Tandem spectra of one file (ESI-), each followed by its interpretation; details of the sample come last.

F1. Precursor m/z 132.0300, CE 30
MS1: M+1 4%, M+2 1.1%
(71.0137,15%) <C3H3O2- (CH3NO2 lost)>; (72.9930,3%); (88.0402,77%) <C3H6NO2- (CO2 lost)>; (89.0242,3%); (96.9694,2%); (114.0195,7%) <C4H4NO3- (H2O lost)>; (115.0034,70%) <C4H3O4- (NH3 lost)>; (132.0299,100%) <C4H6NO4- precursor>
Identity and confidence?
The ion is C4H6NO4-. Likely class: Carboxylic acids and derivatives. Confidence 1.00. RT 0.8 min.

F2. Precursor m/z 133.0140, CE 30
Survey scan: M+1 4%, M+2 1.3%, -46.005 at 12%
(43.0189,2%) <C2H3O- (C2H2O4 lost)>; (71.0137,22%) <C3H3O2- (CH2O3 lost)>; (72.9930,6%) <C2HO3- (C2H4O2 lost)>; (87.0087,2%) <C3H3O3- (CH2O2 lost)>; (89.0243,7%) <C3H5O3- (CO2 lost)>; (115.0034,100%) <C4H3O4- (H2O lost)>; (116.0068,3%); (133.0139,89%) <C4H5O5- precursor>
Annotation?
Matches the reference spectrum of Malic acid. Formula C4H6O5, ion [M-H]-, structure O=C(O)CC(O)C(=O)O. Class: Organic acids and derivatives / Hydroxy acids and derivatives. RT 0.8 min.

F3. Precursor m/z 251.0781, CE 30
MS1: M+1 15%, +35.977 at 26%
(89.0243,2%); (96.9599,7%); (112.0402,2%); (124.0070,7%); (132.0301,12%) <C4H6NO4- (C6H5N3 lost)>; (135.0310,63%) <C5H3N4O- (C5H8O3 lost)>; (161.0467,6%) <C7H5N4O- (C3H6O3 lost)>; (166.0172,4%); (167.0207,1%); (193.0345,4%); (205.9675,2%); (251.0780,100%) <C10H11N4O4- precursor>
Identity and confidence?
The ion is C10H11N4O4-. Likely class: Purine nucleosides. Confidence 1.00. RT 0.8 min.

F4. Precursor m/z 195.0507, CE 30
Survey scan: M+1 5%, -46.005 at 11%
(44.9982,4%) <CHO2- (C5H10O5 lost)>; (57.0345,3%) <C3H5O- (C3H6O6 lost)>; (59.0137,12%) <C2H3O2- (C4H8O5 lost)>; (61.9883,2%); (69.0346,1%); (71.0138,3%) <C3H3O2- (C3H8O5 lost)>; (75.0086,42%) <C2H3O3- (C4H8O4 lost)>; (80.9651,4%); (82.9606,3%); (85.0292,4%) <C4H5O2- (C2H6O5 lost)>; (87.0086,6%) <C3H3O3- (C3H8O4 lost)>; (89.0243,17%) <C3H5O3- (C3H6O4 lost)>; (96.9609,4%); (96.9683,4%); (99.0086,9%) <C4H3O3- (C2H8O4 lost)>; (101.0246,2%); (110.9755,17%); (111.0089,1%); (111.0196,3%); (113.0240,1%); (128.0351,4%); (129.0191,17%) <C5H5O4- (CH6O3 lost)>; (131.0348,1%); (135.0290,1%); (141.0191,2%) <C6H5O4- (3 H2O lost)>; (149.0455,1%); (152.0024,1%); (159.0295,6%) <C6H7O5- (2 H2O lost)>; (160.8418,30%); (177.0401,19%) <C6H9O6- (H2O lost)>; (195.0505,100%) <C6H11O7- precursor>
What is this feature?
The ion is C6H11O7-. Likely class: Organooxygen compounds. Confidence 1.00. RT 0.8 min.

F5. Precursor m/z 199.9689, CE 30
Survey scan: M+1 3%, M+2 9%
(74.0069,42%) <C2H4NS- (CH2O5S lost)>; (80.9651,90%) <HO3S- (C3H5NO2S lost)>; (112.9371,14%) <HO3S2- (C3H5NO2 lost)>; (120.0123,30%) <C3H6NO2S- (SO3 lost)>; (136.0071,100%) <C3H6NO3S- (O2S lost)>; (199.9689,71%) <C3H6NO5S2- precursor>
What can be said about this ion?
Putatively Cysteine-S-sulfate (C3H7NO5S2, [M-H]-): NC(CSS(=O)(=O)O)C(=O)O. (Organic acids and derivatives / Carboxylic acids and derivatives). RT 0.8 min.

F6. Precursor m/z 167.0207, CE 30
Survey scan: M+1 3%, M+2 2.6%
(41.9985,1%) <CNO- (C4H3N3O2 lost)>; (69.0093,1%); (92.9279,1%); (96.0202,2%) <C3H2N3O- (C2HNO2 lost)>; (123.0310,1%); (124.0150,25%) <C4H2N3O2- (HNCO lost)>; (131.0468,1%); (167.0206,100%) <C5H3N4O3- precursor>
Best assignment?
The ion is C5H3N4O3-. Likely class: Imidazopyrimidines. Confidence 1.00. RT 0.8 min.

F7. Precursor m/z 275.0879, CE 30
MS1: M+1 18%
(89.0245,4%); (94.9253,2%); (96.9601,7%); (102.0559,6%) <C4H8NO2- (C6H7NO5 lost)>; (119.9473,2%); (124.0073,14%); (127.0509,4%) <C5H7N2O2- (C5H8O5 lost)>; (128.0350,100%) <C5H6NO3- (C5H9NO4 lost)>; (129.0386,4%); (132.0304,3%); (133.0143,3%); (145.0618,4%); (146.0456,86%) <C5H8NO4- (C5H7NO3 lost)>; (147.0488,2%); (149.0452,3%); (169.0974,3%); (195.0764,8%) <C9H11N2O3- (CH4O4 lost)>; (213.0882,5%) <C9H13N2O4- (CH2O3 lost)>; (237.9417,2%); (239.0649,13%); (257.0772,8%) <C10H13N2O6- (H2O lost)>; (275.0876,13%) <C10H15N2O7- precursor>
What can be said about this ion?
The ion is C10H15N2O7-. Likely class: Carboxylic acids and derivatives. Confidence 1.00. RT 0.8 min.

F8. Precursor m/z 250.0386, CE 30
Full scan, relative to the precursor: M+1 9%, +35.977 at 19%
(59.0138,5%) <C2H3O2- (C6H9NO4S lost)>; (71.0140,3%); (82.0297,9%) <C4H4NO- (C4H8O5S lost)>; (89.0243,8%) <C3H5O3- (C5H7NO3S lost)>; (94.0301,2%); (94.9250,2%); (96.9602,4%) <HO4S- (C8H11NO2 lost)>; (110.9754,3%); (112.0402,100%) <C5H6NO2- (C3H6O4S lost)>; (116.0174,9%) <C4H6NOS- (C4H6O5 lost)>; (118.0507,3%); (124.0071,14%) <C2H6NO3S- (C6H6O3 lost)>; (124.0406,5%) <C6H6NO2- (C2H6O4S lost)>; (124.9916,3%); (128.0179,3%); (132.0302,4%) <C4H6NO4- (C4H6O2S lost)>; (135.0310,27%); (166.0174,5%) <C4H8NO4S- (C4H4O2 lost)>; (172.0612,18%) <C7H10NO4- (CH2O2S lost)>; (181.9664,2%); (192.9918,4%); (193.0352,5%); (203.9512,2%); (206.0500,3%); (213.9023,9%)
What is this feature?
C8H12NO6S-; most likely C8H13NO6S as [M-H]-. No structure assigned. Confidence 0.96. RT 0.8 min.

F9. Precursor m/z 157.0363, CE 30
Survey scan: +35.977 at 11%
(41.9985,45%) <CNO- (C3H5N3O2 lost)>; (80.9650,2%); (82.9607,3%); (89.0242,100%); (96.9600,14%); (96.9695,8%); (97.0041,26%) <C3HN2O2- (CH4N2O lost)>; (114.0307,29%) <C3H4N3O2- (HNCO lost)>; (140.0100,5%) <C4H2N3O3- (NH3 lost)>; (157.0364,9%) <C4H5N4O3- precursor>
Identity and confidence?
The ion is C4H5N4O3-. Confidence 1.00. RT 0.8 min.

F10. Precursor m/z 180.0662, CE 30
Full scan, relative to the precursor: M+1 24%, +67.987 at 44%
(59.0136,3%); (72.0090,12%) <C2H2NO2- (C7H8O lost)>; (74.0246,4%) <C2H4NO2- (C7H6O lost)>; (92.9198,13%); (93.0345,11%) <C6H5O- (C3H5NO2 lost)>; (106.0417,3%); (115.8896,3%); (119.0501,19%) <C8H7O- (CH3NO2 lost)>; (121.9442,2%); (136.9100,11%); (163.0397,50%) <C9H7O3- (NH3 lost)>; (180.0663,100%) <C9H10NO3- precursor>
What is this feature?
Tentative: Tyrosine (C9H11NO3, [M-H]-), NC(Cc1ccc(O)cc1)C(=O)O, or a close isomer. Belongs to Carboxylic acids and derivatives. RT 0.8 min.

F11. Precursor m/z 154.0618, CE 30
(41.9984,1%); (67.0301,1%) <C3H3N2- (C3H5NO2 lost)>; (72.0089,2%) <C2H2NO2- (C4H6N2 lost)>; (78.9593,1%); (80.0377,1%); (80.9651,5%); (81.0458,2%) <C4H5N2- (C2H3NO2 lost)>; (93.0457,10%) <C5H5N2- (CH3NO2 lost)>; (94.9249,1%); (96.9599,14%); (96.9693,7%); (108.0563,2%) <C5H6N3- (CH2O2 lost)>; (109.0400,1%) <C5H5N2O- (CH3NO lost)>; (110.0722,6%) <C5H8N3- (CO2 lost)>; (111.0196,1%) <C4H3N2O2- (C2H5N lost)>; (136.0390,1%); (136.0511,6%) <C6H6N3O- (H2O lost)>; (136.9172,2%); (137.0354,17%) <C6H5N2O2- (NH3 lost)>; (154.0619,100%) <C6H8N3O2- precursor>
Annotation?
The ion is C6H8N3O2-. Likely class: Carboxylic acids and derivatives. Confidence 1.00. RT 0.8 min.

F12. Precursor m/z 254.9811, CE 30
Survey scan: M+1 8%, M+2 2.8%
(96.9600,3%); (99.0088,4%) <C4H3O3- (C2H4O6S lost)>; (115.0034,7%) <C4H3O4- (C2H4O5S lost)>; (175.0244,100%) <C6H7O6- (SO3 lost)>; (254.9809,16%) <C6H7O9S- precursor>
Annotation?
C6H7O9S-; most likely C6H8O9S as [M-H]-. No structure assigned. Confidence 0.99. RT 0.8 min.
Possible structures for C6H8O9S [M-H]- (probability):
  ascorbic acid 2-sulfate, O=C1OC(C(O)CO)C(O)=C1OS(=O)(=O)O (0.26)
  Ascorbic acid 3-sulfate, O=C1OC(C(O)CO)C(OS(=O)(=O)O)=C1O (0.08)
  something else (0.66)

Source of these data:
Source: Mus musculus
Acquired on: Thermo Orbitrap Exploris 120
Study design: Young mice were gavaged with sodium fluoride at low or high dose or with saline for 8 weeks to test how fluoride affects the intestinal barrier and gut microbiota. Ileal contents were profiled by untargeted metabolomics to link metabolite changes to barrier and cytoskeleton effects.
Run details: time: 8 weeks; treatment: saline control (gavage); dose: 0 mg/kg; material: ileal contents; extract: 80% methanol-water; strain: C57BL/6J
Data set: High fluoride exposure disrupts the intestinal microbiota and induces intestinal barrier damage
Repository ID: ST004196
